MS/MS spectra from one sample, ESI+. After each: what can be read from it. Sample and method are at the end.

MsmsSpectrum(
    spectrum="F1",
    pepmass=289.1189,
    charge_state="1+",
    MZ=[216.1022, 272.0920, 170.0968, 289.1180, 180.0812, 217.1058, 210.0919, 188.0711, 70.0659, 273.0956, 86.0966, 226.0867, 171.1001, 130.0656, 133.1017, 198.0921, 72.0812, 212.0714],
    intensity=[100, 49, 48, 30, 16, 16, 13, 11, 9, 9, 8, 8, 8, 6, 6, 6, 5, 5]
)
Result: Ion C15H17N2O4+, likely [M+H]+ of C15H16N2O4; structure open. Class: Harmala alkaloids. It comes off at 2.3 min.
Ranked candidates for C15H16N2O4 [M+H]+: O=C(O)CCC1NC(C(=O)O)Cc2c1[nH]c1ccccc21 (0.50); O=C(O)CCC1(C(=O)O)NCCc2c1[nH]c1ccccc21 (0.05); none of these (0.45)
Fragment ions: 70.0659 C4H8N+; 72.0812 C4H10N+; 86.0966 C5H12N+; 130.0656 C9H8N+ (C6H9NO4 lost); 133.1017 C10H13+ (C5H4N2O4 lost); 170.0968 C12H12N+ (C3H5NO4 lost); 180.0812 C13H10N+ (C2H7NO4 lost); 188.0711 C11H10NO2+ (C4H7NO2 lost); 198.0921 C13H12NO+ (C2H5NO3 lost); 210.0919 C14H12NO+ (CH5NO3 lost); 212.0714 C13H10NO2+ (C2H7NO2 lost); 216.1022 C13H14NO2+ (C2H3NO2 lost); 226.0867 C14H12NO2+ (CH5NO2 lost); 272.0920 C15H14NO4+ (NH3 lost); 289.1180 C15H17N2O4+ (precursor)

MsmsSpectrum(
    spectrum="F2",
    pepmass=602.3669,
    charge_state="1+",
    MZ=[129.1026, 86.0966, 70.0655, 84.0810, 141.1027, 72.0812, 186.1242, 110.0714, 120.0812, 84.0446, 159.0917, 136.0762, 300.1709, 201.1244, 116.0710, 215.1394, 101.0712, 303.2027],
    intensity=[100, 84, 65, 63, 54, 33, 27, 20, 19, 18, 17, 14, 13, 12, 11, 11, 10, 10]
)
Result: Ion C30H48N7O6+, likely [M+H]+ of C30H47N7O6; structure open. Class: Polypeptides. It comes off at 2.6 min.
Fragment ions: 70.0655 C4H8N+; 72.0812 C4H10N+; 84.0446 C4H6NO+; 84.0810 C5H10N+; 86.0966 C5H12N+; 101.0712 C4H9N2O+; 110.0714 C5H8N3+; 116.0710 C5H10NO2+; 120.0812 C8H10N+; 129.1026 C6H13N2O+; 136.0762 C8H10NO+; 141.1027 C7H13N2O+; 159.0917 C10H11N2+; 186.1242 C8H16N3O2+; 201.1244 C9H17N2O3+; 215.1394 C10H19N2O3+; 300.1709 C17H22N3O2+; 303.2027 C13H27N4O4+

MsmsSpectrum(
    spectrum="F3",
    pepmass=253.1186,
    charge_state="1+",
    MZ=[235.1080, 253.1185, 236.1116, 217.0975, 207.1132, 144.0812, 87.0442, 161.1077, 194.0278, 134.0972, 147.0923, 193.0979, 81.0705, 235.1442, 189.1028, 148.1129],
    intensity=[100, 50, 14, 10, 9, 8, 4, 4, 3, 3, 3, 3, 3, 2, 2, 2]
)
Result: Ion C12H17N2O4+, likely [M+H]+ of C12H16N2O4; structure open. It comes off at 2.7 min.
Ranked candidates for C12H16N2O4 [M+H]+: 3-ethyl-2,5-pyrazinedipropanoic acid, CCc1nc(CCC(=O)O)cnc1CCC(=O)O (0.32); Cc1nc(CCC(=O)O)c(C)nc1CCC(=O)O (0.13); OCC1Cc2nc3c(nc2CO1)C(CO)OCC3 (0.05); none of these (0.50)
Fragment ions: 87.0442 C4H7O2+ (C8H10N2O2 lost); 144.0812 C10H10N+ (C2H7NO4 lost); 207.1132 C11H15N2O2+ (CH2O2 lost); 217.0975 C12H13N2O2+ (2 H2O lost); 235.1080 C12H15N2O3+ (H2O lost); 253.1185 C12H17N2O4+ (precursor)

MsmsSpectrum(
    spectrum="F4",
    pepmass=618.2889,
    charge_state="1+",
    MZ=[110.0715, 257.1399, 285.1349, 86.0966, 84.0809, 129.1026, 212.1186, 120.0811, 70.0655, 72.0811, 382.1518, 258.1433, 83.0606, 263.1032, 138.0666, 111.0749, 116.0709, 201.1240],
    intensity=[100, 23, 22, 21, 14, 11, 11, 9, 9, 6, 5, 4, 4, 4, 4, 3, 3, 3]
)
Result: Ion C28H40N7O9+, likely [M+H]+ of C28H39N7O9; structure open. Class: Polypeptides. It comes off at 2.3 min.
Fragment ions: 70.0655 C4H8N+; 72.0811 C4H10N+; 84.0809 C5H10N+; 86.0966 C5H12N+; 110.0715 C5H8N3+; 120.0811 C8H10N+; 129.1026 C6H13N2O+; 212.1186 C13H14N3+; 257.1399 C14H17N4O+

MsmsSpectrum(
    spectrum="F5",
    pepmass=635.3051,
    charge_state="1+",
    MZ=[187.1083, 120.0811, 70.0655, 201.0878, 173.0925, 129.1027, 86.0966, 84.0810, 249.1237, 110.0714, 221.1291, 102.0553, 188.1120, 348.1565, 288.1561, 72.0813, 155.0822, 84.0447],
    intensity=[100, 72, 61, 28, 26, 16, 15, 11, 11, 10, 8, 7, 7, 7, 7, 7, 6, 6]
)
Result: Ion C29H43N6O10+, likely [M+H]+ of C29H42N6O10; structure open. Class: Polypeptides. It comes off at 2.3 min.
Ranked candidates for C29H42N6O10 [M+H]+: CC(N)C(=O)NC(CCC(=O)O)C(=O)NC(Cc1ccccc1)C(=O)NC(C(=O)N1CCCC1C(=O)NC(C)C(=O)O)C(C)O (in silico) (0.14); none of these (0.86)
Fragment ions: 70.0655 C4H8N+; 72.0813 C4H10N+; 84.0447 C4H6NO+; 84.0810 C5H10N+; 86.0966 C5H12N+; 102.0553 C4H8NO2+; 110.0714 C5H8N3+; 120.0811 C8H10N+; 129.1027 C6H13N2O+; 155.0822 C7H11N2O2+; 173.0925 C7H13N2O3+; 187.1083 C8H15N2O3+; 221.1291 C12H17N2O2+; 249.1237 C13H17N2O3+; 288.1561 C12H22N3O5+; 348.1565 C17H22N3O5+

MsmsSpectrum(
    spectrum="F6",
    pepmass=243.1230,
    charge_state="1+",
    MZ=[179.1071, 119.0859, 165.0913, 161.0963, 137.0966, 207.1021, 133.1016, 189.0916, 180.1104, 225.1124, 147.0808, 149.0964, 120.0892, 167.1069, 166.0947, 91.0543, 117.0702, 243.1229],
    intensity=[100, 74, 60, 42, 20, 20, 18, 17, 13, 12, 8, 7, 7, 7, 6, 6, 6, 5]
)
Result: Composition C12H19O5+; not identified further. It comes off at 2.6 min.
Fragment ions: 91.0543 C7H7+ (C5H12O5 lost); 117.0702 C9H9+ (C3H10O5 lost); 119.0859 C9H11+ (C3H8O5 lost); 133.1016 C10H13+ (C2H6O5 lost); 137.0966 C9H13O+ (C3H6O4 lost); 147.0808 C10H11O+ (C2H8O4 lost); 149.0964 C10H13O+ (C2H6O4 lost); 161.0963 C11H13O+ (CH6O4 lost); 165.0913 C10H13O2+ (C2H6O3 lost); 167.1069 C10H15O2+ (C2H4O3 lost); 179.1071 C11H15O2+ (CH2O2 + H2O lost); 189.0916 C12H13O2+ (3 H2O lost); 207.1021 C12H15O3+ (2 H2O lost); 225.1124 C12H17O4+ (H2O lost); 243.1229 C12H19O5+ (precursor)

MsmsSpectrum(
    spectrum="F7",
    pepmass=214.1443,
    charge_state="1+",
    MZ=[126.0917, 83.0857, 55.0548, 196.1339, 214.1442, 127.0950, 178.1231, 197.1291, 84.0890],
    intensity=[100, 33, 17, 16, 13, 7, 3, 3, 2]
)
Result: Composition C11H20NO3+; not identified further. It comes off at 2.7 min.
Fragment ions: 55.0548 C4H7+ (C7H13NO3 lost); 83.0857 C6H11+ (C5H9NO3 lost); 126.0917 C7H12NO+ (C4H8O2 lost); 196.1339 C11H18NO2+ (H2O lost); 214.1442 C11H20NO3+ (precursor)

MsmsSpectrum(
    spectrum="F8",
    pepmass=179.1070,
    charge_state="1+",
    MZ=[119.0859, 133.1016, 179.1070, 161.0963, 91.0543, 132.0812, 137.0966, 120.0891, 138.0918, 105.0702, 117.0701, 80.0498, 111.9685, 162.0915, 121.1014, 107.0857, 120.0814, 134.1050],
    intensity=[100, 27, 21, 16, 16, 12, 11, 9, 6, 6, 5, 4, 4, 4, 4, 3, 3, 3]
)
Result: Composition C11H15O2+; not identified further. Co-elutes with F6, which gives this ion as a fragment: possibly formed in the source. It comes off at 2.6 min.
Fragment ions: 91.0543 C7H7+ (C4H8O2 lost); 105.0702 C8H9+ (C3H6O2 lost); 117.0701 C9H9+ (C2H6O2 lost); 119.0859 C9H11+ (C2H4O2 lost); 133.1016 C10H13+ (CH2O2 lost); 137.0966 C9H13O+ (C2H2O lost); 161.0963 C11H13O+ (H2O lost); 179.1070 C11H15O2+ (precursor)

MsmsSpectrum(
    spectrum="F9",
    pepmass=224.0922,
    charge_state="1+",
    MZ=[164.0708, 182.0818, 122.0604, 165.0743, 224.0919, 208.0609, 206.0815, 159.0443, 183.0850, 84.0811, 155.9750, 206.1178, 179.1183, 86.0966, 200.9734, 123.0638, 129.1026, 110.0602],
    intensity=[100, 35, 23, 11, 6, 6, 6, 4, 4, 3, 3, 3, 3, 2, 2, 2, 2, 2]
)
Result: Ion C11H14NO4+, likely [M+H]+ of C11H13NO4; structure open. Class: Phenylpropanoic acids. It comes off at 2.3 min.
Ranked candidates for C11H13NO4 [M+H]+: 3-(3-acetamido-4-hydroxyphenyl)propanoic acid, CC(=O)Nc1cc(CCC(=O)O)ccc1O (0.26); none of these (0.74)
Fragment ions: 122.0604 C7H8NO+ (C4H6O3 lost); 164.0708 C9H10NO2+ (C2H4O2 lost); 182.0818 C9H12NO3+ (C2H2O lost); 206.0815 C11H12NO3+ (H2O lost); 208.0609 C10H10NO4+ (CH4 lost); 224.0919 C11H14NO4+ (precursor)

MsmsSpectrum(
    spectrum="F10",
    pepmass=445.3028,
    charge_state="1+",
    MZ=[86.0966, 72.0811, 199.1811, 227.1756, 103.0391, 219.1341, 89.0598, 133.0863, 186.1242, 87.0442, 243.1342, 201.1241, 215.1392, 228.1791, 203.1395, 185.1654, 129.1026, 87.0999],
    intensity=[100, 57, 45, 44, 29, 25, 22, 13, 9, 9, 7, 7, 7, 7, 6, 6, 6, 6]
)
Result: Ion C21H41N4O6+, likely [M+H]+ of C21H40N4O6; structure open. It comes off at 2.5 min.
Fragment ions: 72.0811 C4H10N+; 86.0966 C5H12N+; 87.0442 C4H7O2+; 103.0391 C4H7O3+; 129.1026 C6H13N2O+; 185.1654 C10H21N2O+; 186.1242 C8H16N3O2+; 199.1811 C11H23N2O+; 201.1241 C9H17N2O3+; 203.1395 C9H19N2O3+; 215.1392 C10H19N2O3+; 219.1341 C9H19N2O4+; 227.1756 C12H23N2O2+; 243.1342 C11H19N2O4+

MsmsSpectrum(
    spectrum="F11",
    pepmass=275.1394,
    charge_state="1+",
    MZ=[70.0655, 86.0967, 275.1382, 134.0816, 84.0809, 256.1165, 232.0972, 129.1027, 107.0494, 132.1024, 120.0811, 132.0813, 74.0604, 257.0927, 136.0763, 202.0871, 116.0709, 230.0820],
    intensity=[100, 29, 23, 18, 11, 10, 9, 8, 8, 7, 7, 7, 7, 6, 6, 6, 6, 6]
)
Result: Ion C15H19N2O3+, likely [M+H]+ of C15H18N2O3; structure open. It comes off at 2.4 min.
Fragment ions: 70.0655 C4H8N+; 74.0604 C3H8NO+; 84.0809 C5H10N+ (C10H9NO3 lost); 86.0967 C5H12N+ (C10H7NO3 lost); 107.0494 C7H7O+ (C8H12N2O2 lost); 116.0709 C5H10NO2+ (C10H9NO lost); 120.0811 C8H10N+ (C7H9NO3 lost); 129.1027 C6H13N2O+ (C9H6O2 lost); 132.0813 C9H10N+ (C6H9NO3 lost); 132.1024 C6H14NO2+ (C9H5NO lost); 134.0816 C5H12NO3+ (C10H7N lost); 136.0763 C8H10NO+ (C7H9NO2 lost); 202.0871 C12H12NO2+ (C3H7NO lost); 230.0820 C13H12NO3+ (C2H7N lost); 232.0972 C13H14NO3+ (C2H5N lost); 275.1382 C15H19N2O3+ (precursor)

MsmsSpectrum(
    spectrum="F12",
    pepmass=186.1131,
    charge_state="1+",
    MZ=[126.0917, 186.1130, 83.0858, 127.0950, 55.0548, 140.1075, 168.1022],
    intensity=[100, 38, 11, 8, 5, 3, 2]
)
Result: Composition C9H16NO3+; not identified further. It comes off at 2.6 min.
Fragment ions: 55.0548 C4H7+ (C5H9NO3 lost); 83.0858 C6H11+ (C3H5NO3 lost); 126.0917 C7H12NO+ (C2H4O2 lost); 186.1130 C9H16NO3+ (precursor)

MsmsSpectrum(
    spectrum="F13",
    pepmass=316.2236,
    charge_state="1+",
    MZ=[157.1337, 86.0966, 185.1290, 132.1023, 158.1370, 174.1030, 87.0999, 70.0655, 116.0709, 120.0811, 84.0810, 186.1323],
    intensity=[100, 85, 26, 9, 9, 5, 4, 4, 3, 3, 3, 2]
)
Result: Ion C15H30N3O4+, likely [M+H]+ of C15H29N3O4; structure open. It comes off at 2.5 min.
Ranked candidates for C15H29N3O4 [M+H]+: Ala-Ile-Ile, CCC(C)C(NC(=O)C(NC(=O)C(C)N)C(C)CC)C(=O)O (0.08); Ala-Ile-Leu, CCC(C)C(NC(=O)C(C)N)C(=O)NC(CC(C)C)C(=O)O (0.06); Ala-Leu-Ile, CCC(C)C(NC(=O)C(CC(C)C)NC(=O)C(C)N)C(=O)O (0.05); Ala-Leu-Leu, CC(C)CC(NC(=O)C(CC(C)C)NC(=O)C(C)N)C(=O)O (0.03); none of these (0.78)
Fragment ions: 86.0966 C5H12N+; 132.1023 C6H14NO2+ (C9H16N2O2 lost); 157.1337 C8H17N2O+ (C7H13NO3 lost); 185.1290 C9H17N2O2+ (C6H13NO2 lost)

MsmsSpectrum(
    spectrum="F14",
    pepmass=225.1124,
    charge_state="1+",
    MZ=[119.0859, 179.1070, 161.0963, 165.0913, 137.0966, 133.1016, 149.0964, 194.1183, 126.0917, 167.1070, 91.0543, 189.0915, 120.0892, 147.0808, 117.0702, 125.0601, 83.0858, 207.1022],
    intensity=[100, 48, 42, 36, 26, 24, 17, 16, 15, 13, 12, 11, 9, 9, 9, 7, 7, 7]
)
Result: Composition C12H17O4+; not identified further. It comes off at 2.6 min.
Fragment ions: 83.0858 C6H11+ (C6H6O4 lost); 91.0543 C7H7+ (C5H10O4 lost); 117.0702 C9H9+ (C3H8O4 lost); 119.0859 C9H11+ (C3H6O4 lost); 125.0601 C7H9O2+ (C5H8O2 lost); 133.1016 C10H13+ (C2H4O4 lost); 137.0966 C9H13O+ (C3H4O3 lost); 147.0808 C10H11O+ (C2H6O3 lost); 149.0964 C10H13O+ (C2H4O3 lost); 161.0963 C11H13O+ (CH2O2 + H2O lost); 165.0913 C10H13O2+ (C2H4O2 lost); 167.1070 C10H15O2+ (C2H2O2 lost); 179.1070 C11H15O2+ (CH2O2 lost); 189.0915 C12H13O2+ (2 H2O lost); 207.1022 C12H15O3+ (H2O lost)

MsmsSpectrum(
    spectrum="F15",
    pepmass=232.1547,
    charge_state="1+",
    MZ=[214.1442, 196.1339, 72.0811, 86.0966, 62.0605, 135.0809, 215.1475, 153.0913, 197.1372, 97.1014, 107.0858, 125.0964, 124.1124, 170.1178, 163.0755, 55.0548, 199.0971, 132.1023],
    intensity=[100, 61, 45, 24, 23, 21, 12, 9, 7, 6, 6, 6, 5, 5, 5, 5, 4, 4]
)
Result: Composition C11H22NO4+; not identified further. It comes off at 2.5 min.
Fragment ions: 55.0548 C4H7+ (C7H15NO4 lost); 62.0605 C2H8NO+ (C9H14O3 lost); 72.0811 C4H10N+ (C7H12O4 lost); 86.0966 C5H12N+ (C6H10O4 lost); 97.1014 C7H13+ (C4H9NO4 lost); 107.0858 C8H11+ (C3H11NO4 lost); 124.1124 C8H14N+ (C3H8O4 lost); 125.0964 C8H13O+ (C3H9NO3 lost); 132.1023 C6H14NO2+ (C5H8O2 lost); 135.0809 C9H11O+ (C2H11NO3 lost); 153.0913 C9H13O2+ (C2H9NO2 lost); 170.1178 C9H16NO2+ (C2H6O2 lost); 196.1339 C11H18NO2+ (2 H2O lost); 214.1442 C11H20NO3+ (H2O lost)

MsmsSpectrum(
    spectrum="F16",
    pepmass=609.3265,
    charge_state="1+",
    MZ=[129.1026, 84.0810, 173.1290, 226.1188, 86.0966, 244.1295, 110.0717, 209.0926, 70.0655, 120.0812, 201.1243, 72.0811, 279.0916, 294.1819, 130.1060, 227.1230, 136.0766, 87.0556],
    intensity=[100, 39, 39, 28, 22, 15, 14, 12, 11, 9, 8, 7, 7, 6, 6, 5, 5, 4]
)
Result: Composition C28H45N6O9+; not identified further. It comes off at 2.3 min.
Fragment ions: 70.0655 C4H8N+; 72.0811 C4H10N+; 84.0810 C5H10N+; 86.0966 C5H12N+; 87.0556 C3H7N2O+; 110.0717 C5H8N3+; 120.0812 C8H10N+; 129.1026 C6H13N2O+; 136.0766 C8H10NO+; 173.1290 C8H17N2O2+; 201.1243 C9H17N2O3+; 209.0926 C10H13N2O3+; 226.1188 C10H16N3O3+; 244.1295 C10H18N3O4+; 279.0916 C20H11N2+; 294.1819 C15H24N3O3+

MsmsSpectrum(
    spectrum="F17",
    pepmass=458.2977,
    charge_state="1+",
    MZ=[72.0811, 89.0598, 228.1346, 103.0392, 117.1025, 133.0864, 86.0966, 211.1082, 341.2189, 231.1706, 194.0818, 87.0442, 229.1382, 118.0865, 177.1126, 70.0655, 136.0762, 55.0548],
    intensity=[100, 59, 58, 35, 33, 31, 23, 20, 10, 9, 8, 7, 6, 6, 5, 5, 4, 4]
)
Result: Ion C21H40N5O6+, likely [M+H]+ of C21H39N5O6; structure open. It comes off at 2.6 min.
Fragment ions: 70.0655 C4H8N+; 72.0811 C4H10N+; 86.0966 C5H12N+; 87.0442 C4H7O2+; 103.0392 C4H7O3+; 117.1025 C5H13N2O+; 118.0865 C5H12NO2+; 136.0762 C8H10NO+; 194.0818 C10H12NO3+; 211.1082 C10H15N2O3+; 228.1346 C10H18N3O3+; 231.1706 C11H23N2O3+; 341.2189 C16H29N4O4+ (C5H11NO2 lost)

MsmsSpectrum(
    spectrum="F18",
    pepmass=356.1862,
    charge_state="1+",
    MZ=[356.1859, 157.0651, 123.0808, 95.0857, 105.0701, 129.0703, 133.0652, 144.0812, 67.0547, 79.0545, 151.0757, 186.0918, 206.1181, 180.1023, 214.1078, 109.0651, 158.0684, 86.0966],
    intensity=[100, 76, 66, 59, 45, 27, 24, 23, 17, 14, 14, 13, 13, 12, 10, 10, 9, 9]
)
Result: Ion formula probably C21H26NO4+. It comes off at 2.6 min.
Fragment ions: 67.0547 C5H7+; 79.0545 C6H7+; 86.0966 C5H12N+; 95.0857 C7H11+; 105.0701 C8H9+; 109.0651 C7H9O+; 123.0808 C8H11O+; 129.0703 C10H9+; 133.0652 C9H9O+; 144.0812 C10H10N+; 151.0757 C9H11O2+; 157.0651 C11H9O+ (C10H17NO3 lost); 180.1023 C10H14NO2+ (C11H12O2 lost); 186.0918 C12H12NO+ (C9H14O3 lost); 206.1181 C12H16NO2+ (C9H10O2 lost); 214.1078 C10H16NO4+ (C11H10 lost); 356.1859 C21H26NO4+ (precursor)

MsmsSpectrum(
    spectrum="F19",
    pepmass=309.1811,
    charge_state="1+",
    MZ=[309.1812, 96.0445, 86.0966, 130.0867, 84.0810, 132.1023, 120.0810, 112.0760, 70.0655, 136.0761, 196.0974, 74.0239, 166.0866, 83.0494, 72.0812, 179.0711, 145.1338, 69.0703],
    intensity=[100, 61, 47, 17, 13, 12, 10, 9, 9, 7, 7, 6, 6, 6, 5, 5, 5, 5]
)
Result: Ion formula probably C16H25N2O4+. Class: Carboxylic acids and derivatives. It comes off at 2.5 min.
Fragment ions: 69.0703 C5H9+; 70.0655 C4H8N+; 72.0812 C4H10N+; 74.0239 C2H4NO2+; 83.0494 C5H7O+; 84.0810 C5H10N+; 86.0966 C5H12N+; 96.0445 C5H6NO+; 112.0760 C6H10NO+ (C10H15NO3 lost); 120.0810 C8H10N+ (C8H15NO4 lost); 130.0867 C6H12NO2+ (C10H13NO2 lost); 132.1023 C6H14NO2+ (C10H11NO2 lost); 136.0761 C8H10NO+ (C8H15NO3 lost); 145.1338 C7H17N2O+ (C9H8O3 lost); 166.0866 C9H12NO2+ (C7H13NO2 lost); 179.0711 C10H11O3+ (C6H14N2O lost); 196.0974 C10H14NO3+ (C6H11NO lost); 309.1812 C16H25N2O4+ (precursor)

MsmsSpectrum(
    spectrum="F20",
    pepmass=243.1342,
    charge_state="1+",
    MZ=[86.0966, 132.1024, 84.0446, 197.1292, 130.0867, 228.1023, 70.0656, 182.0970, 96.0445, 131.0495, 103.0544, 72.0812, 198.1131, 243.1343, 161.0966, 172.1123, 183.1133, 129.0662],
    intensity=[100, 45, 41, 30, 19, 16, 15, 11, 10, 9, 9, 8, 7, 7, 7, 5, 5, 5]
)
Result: Composition C11H19N2O4+; not identified further. Class: Carboxylic acids and derivatives. It comes off at 2.3 min.
Fragment ions: 70.0656 C4H8N+ (C7H11NO4 lost); 72.0812 C4H10N+ (C7H9NO4 lost); 84.0446 C4H6NO+ (C7H13NO3 lost); 86.0966 C5H12N+ (C6H7NO4 lost); 96.0445 C5H6NO+ (C6H13NO3 lost); 103.0544 C8H7+ (C3H12N2O4 lost); 129.0662 C5H9N2O2+ (C6H10O2 lost); 130.0867 C6H12NO2+ (C5H7NO2 lost); 131.0495 C9H7O+ (C2H12N2O3 lost); 132.1024 C6H14NO2+ (C5H5NO2 lost); 183.1133 C9H15N2O2+ (C2H4O2 lost); 197.1292 C10H17N2O2+ (CH2O2 lost); 198.1131 C10H16NO3+ (CH3NO lost); 243.1343 C11H19N2O4+ (precursor)

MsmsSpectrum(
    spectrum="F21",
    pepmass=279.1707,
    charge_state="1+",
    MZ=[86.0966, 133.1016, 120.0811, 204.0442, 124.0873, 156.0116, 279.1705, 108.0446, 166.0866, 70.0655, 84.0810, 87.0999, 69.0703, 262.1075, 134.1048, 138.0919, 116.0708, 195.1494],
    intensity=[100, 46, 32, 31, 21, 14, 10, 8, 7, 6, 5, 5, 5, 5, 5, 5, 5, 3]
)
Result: Ion C15H23N2O3+, likely [M+H]+ of C15H22N2O3; structure open. Class: Carboxylic acids and derivatives. It comes off at 2.5 min.
Ranked candidates for C15H22N2O3 [M+H]+: H-Ile-Phe, CCC(C)C(N)C(=O)NC(Cc1ccccc1)C(=O)O (0.16); H-Leu-Phe-OH, CC(C)CC(N)C(=O)NC(Cc1ccccc1)C(=O)O (0.12); none of these (0.72)
Fragment ions: 69.0703 C5H9+; 70.0655 C4H8N+; 84.0810 C5H10N+ (C10H13NO3 lost); 86.0966 C5H12N+ (C10H11NO3 lost); 108.0446 C6H6NO+ (C9H17NO2 lost); 116.0708 C5H10NO2+ (C10H13NO lost); 120.0811 C8H10N+ (C7H13NO3 lost); 133.1016 C10H13+ (C5H10N2O3 lost); 138.0919 C8H12NO+ (C7H11NO2 lost); 166.0866 C9H12NO2+ (C6H11NO lost); 279.1705 C15H23N2O3+ (precursor)

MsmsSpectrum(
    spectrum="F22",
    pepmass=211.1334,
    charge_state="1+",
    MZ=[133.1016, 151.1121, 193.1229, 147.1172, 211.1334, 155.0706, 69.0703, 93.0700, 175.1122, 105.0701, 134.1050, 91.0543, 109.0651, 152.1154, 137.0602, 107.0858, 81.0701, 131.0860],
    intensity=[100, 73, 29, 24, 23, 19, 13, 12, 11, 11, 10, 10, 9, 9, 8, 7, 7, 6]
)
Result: C12H18O3, seen as [M+H]+. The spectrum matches Jasmonic acid, CCC=CCC1C(=O)CCC1CC(=O)O (MSI level 2). Compound class: Lipids and lipid-like molecules / Fatty Acyls. It comes off at 2.6 min.
Fragment ions: 69.0703 C5H9+ (C7H10O3 lost); 81.0701 C6H9+ (C6H10O3 lost); 91.0543 C7H7+ (C5H12O3 lost); 93.0700 C7H9+ (C5H10O3 lost); 105.0701 C8H9+ (C4H10O3 lost); 107.0858 C8H11+ (C4H8O3 lost); 109.0651 C7H9O+ (C5H10O2 lost); 131.0860 C10H11+ (C2H8O3 lost); 133.1016 C10H13+ (C2H6O3 lost); 137.0602 C8H9O2+ (C4H10O lost); 147.1172 C11H15+ (CH2O2 + H2O lost); 151.1121 C10H15O+ (C2H4O2 lost); 155.0706 C8H11O3+ (C4H8 lost); 175.1122 C12H15O+ (2 H2O lost); 193.1229 C12H17O2+ (H2O lost); 211.1334 C12H19O3+ (precursor)

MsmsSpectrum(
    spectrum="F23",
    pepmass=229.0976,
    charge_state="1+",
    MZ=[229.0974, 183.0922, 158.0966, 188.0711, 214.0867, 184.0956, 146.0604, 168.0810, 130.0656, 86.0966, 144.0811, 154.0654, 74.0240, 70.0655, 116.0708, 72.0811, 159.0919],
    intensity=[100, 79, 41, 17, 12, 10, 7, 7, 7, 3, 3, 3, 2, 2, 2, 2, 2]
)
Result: Composition C13H13N2O2+; not identified further. It comes off at 2.3 min.
Fragment ions: 130.0656 C9H8N+ (C4H5NO2 lost); 146.0604 C9H8NO+ (C4H5NO lost); 158.0966 C11H12N+ (C2HNO2 lost); 168.0810 C12H10N+ (CH3NO2 lost); 183.0922 C12H11N2+ (CH2O2 lost); 188.0711 C11H10NO2+ (C2H3N lost); 229.0974 C13H13N2O2+ (precursor)

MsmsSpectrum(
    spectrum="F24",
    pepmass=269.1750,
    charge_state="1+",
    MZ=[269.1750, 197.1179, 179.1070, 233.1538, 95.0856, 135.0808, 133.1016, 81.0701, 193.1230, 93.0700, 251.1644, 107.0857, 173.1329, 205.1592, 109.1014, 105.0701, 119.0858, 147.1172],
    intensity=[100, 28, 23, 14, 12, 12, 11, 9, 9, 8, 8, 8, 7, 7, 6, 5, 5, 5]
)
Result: Ion C15H25O4+, likely [M+H]+ of C15H24O4; structure open. It comes off at 2.6 min.
Fragment ions: 81.0701 C6H9+ (C9H16O4 lost); 93.0700 C7H9+ (C8H16O4 lost); 95.0856 C7H11+ (C8H14O4 lost); 105.0701 C8H9+ (C7H16O4 lost); 107.0857 C8H11+ (C7H14O4 lost); 109.1014 C8H13+ (C7H12O4 lost); 119.0858 C9H11+ (C6H14O4 lost); 133.1016 C10H13+ (C5H12O4 lost); 135.0808 C9H11O+ (C6H14O3 lost); 147.1172 C11H15+ (C4H10O4 lost); 173.1329 C13H17+ (C2H8O4 lost); 179.1070 C11H15O2+ (C4H10O2 lost); 193.1230 C12H17O2+ (C3H8O2 lost); 197.1179 C11H17O3+ (C4H8O lost); 205.1592 C14H21O+ (CH2O2 + H2O lost); 233.1538 C15H21O2+ (2 H2O lost); 251.1644 C15H23O3+ (H2O lost); 269.1750 C15H25O4+ (precursor)

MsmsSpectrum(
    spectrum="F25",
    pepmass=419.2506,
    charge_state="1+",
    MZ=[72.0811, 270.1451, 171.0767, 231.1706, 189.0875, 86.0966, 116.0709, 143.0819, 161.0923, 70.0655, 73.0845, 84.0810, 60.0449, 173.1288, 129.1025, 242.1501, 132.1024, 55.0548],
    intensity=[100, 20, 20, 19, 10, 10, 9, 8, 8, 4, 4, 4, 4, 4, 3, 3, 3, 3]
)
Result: Ion C18H35N4O7+, likely [M+H]+ of C18H34N4O7; structure open. Class: Carboxylic acids and derivatives. It comes off at 2.2 min.
Ranked candidates for C18H34N4O7 [M+H]+: CC(C)CC(NC(=O)C(NC(=O)C(NC(=O)C(N)CO)C(C)O)C(C)C)C(=O)O (0.22); CCC(C)C(NC(=O)C(NC(=O)C(NC(=O)C(N)CO)C(C)O)C(C)C)C(=O)O (in silico) (0.03); none of these (0.75)
Fragment ions: 70.0655 C4H8N+; 72.0811 C4H10N+; 86.0966 C5H12N+; 116.0709 C5H10NO2+; 143.0819 C6H11N2O2+; 161.0923 C6H13N2O3+; 171.0767 C7H11N2O3+; 189.0875 C7H13N2O4+; 231.1706 C11H23N2O3+ (C7H12N2O4 lost); 270.1451 C12H20N3O4+ (C6H15NO3 lost)

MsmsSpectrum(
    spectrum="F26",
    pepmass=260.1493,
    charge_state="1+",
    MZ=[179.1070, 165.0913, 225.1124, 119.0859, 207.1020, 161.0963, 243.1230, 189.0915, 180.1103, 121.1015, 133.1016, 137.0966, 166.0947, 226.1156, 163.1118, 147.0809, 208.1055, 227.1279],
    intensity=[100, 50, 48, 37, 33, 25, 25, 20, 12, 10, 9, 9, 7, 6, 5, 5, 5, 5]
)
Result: Composition C12H22NO5+; not identified further. It comes off at 2.7 min.
Fragment ions: 119.0859 C9H11+ (C3H11NO5 lost); 121.1015 C9H13+ (C3H9NO5 lost); 133.1016 C10H13+ (C2H9NO5 lost); 137.0966 C9H13O+ (C3H9NO4 lost); 147.0809 C10H11O+ (C2H11NO4 lost); 161.0963 C11H13O+ (CH9NO4 lost); 163.1118 C11H15O+ (CH7NO4 lost); 165.0913 C10H13O2+ (C2H9NO3 lost); 179.1070 C11H15O2+ (CH7NO3 lost); 189.0915 C12H13O2+ (H9NO3 lost); 207.1020 C12H15O3+ (2 H2O + NH3 lost); 225.1124 C12H17O4+ (H2O + NH3 lost); 243.1230 C12H19O5+ (NH3 lost)

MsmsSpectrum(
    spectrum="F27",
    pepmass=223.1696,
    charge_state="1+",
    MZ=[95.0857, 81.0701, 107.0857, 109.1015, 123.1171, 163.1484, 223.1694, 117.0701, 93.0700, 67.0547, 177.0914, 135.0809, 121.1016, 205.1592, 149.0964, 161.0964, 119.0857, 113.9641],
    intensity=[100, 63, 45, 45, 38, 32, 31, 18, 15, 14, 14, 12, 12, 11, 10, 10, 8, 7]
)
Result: Composition C14H23O2+; not identified further. It comes off at 2.5 min.
Fragment ions: 67.0547 C5H7+ (C9H16O2 lost); 81.0701 C6H9+ (C8H14O2 lost); 93.0700 C7H9+ (C7H14O2 lost); 95.0857 C7H11+ (C7H12O2 lost); 107.0857 C8H11+ (C6H12O2 lost); 109.1015 C8H13+ (C6H10O2 lost); 117.0701 C9H9+ (C5H14O2 lost); 119.0857 C9H11+ (C5H12O2 lost); 121.1016 C9H13+ (C5H10O2 lost); 123.1171 C9H15+ (C5H8O2 lost); 135.0809 C9H11O+ (C5H12O lost); 149.0964 C10H13O+ (C4H10O lost); 161.0964 C11H13O+ (C3H10O lost); 163.1484 C12H19+ (C2H4O2 lost); 205.1592 C14H21O+ (H2O lost); 223.1694 C14H23O2+ (precursor)

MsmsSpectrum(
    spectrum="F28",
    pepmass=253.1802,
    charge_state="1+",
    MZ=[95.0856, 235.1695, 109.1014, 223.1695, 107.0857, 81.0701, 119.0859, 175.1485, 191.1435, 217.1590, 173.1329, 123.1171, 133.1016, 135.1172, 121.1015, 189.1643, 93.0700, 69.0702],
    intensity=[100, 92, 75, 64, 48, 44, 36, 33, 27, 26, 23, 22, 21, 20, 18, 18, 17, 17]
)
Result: Ion C15H25O3+, likely [M+H]+ of C15H24O3; structure open. It comes off at 2.5 min.
Fragment ions: 69.0702 C5H9+ (C10H16O3 lost); 81.0701 C6H9+ (C9H16O3 lost); 93.0700 C7H9+ (C8H16O3 lost); 95.0856 C7H11+ (C8H14O3 lost); 107.0857 C8H11+ (C7H14O3 lost); 109.1014 C8H13+ (C7H12O3 lost); 119.0859 C9H11+ (C6H14O3 lost); 121.1015 C9H13+ (C6H12O3 lost); 123.1171 C9H15+ (C6H10O3 lost); 133.1016 C10H13+ (C5H12O3 lost); 135.1172 C10H15+ (C5H10O3 lost); 173.1329 C13H17+ (C2H8O3 lost); 175.1485 C13H19+ (C2H6O3 lost); 189.1643 C14H21+ (CH2O2 + H2O lost); 191.1435 C13H19O+ (C2H6O2 lost); 217.1590 C15H21O+ (2 H2O lost); 223.1695 C14H23O2+ (CH2O lost); 235.1695 C15H23O2+ (H2O lost)

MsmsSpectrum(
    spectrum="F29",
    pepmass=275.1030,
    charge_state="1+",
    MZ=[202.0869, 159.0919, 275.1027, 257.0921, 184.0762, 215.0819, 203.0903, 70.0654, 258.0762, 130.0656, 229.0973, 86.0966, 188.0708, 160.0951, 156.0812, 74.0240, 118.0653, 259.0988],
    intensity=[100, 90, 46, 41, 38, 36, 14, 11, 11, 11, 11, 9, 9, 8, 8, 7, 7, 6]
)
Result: Ion C14H15N2O4+; neutral C14H14N2O4, RDBE 9; structure open. It comes off at 2.5 min.
Fragment ions: 70.0654 C4H8N+; 74.0240 C2H4NO2+; 118.0653 C8H8N+ (C6H7NO4 lost); 130.0656 C9H8N+ (C5H7NO4 lost); 156.0812 C11H10N+ (C3H5NO4 lost); 159.0919 C10H11N2+ (C4H4O4 lost); 184.0762 C12H10NO+ (C2H5NO3 lost); 188.0708 C11H10NO2+ (C3H5NO2 lost); 202.0869 C12H12NO2+ (C2H3NO2 lost); 215.0819 C12H11N2O2+ (C2H4O2 lost); 229.0973 C13H13N2O2+ (CH2O2 lost); 257.0921 C14H13N2O3+ (H2O lost); 258.0762 C14H12NO4+ (NH3 lost); 275.1027 C14H15N2O4+ (precursor)

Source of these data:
Organism or sample type: Homo sapiens
MS platform: Q Exactive
Preparation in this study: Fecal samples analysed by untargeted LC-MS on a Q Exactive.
Clinical group: inflammatory bowel disease
Material: feces
Data set: IBD Stool Samples Metabolomics
Tags: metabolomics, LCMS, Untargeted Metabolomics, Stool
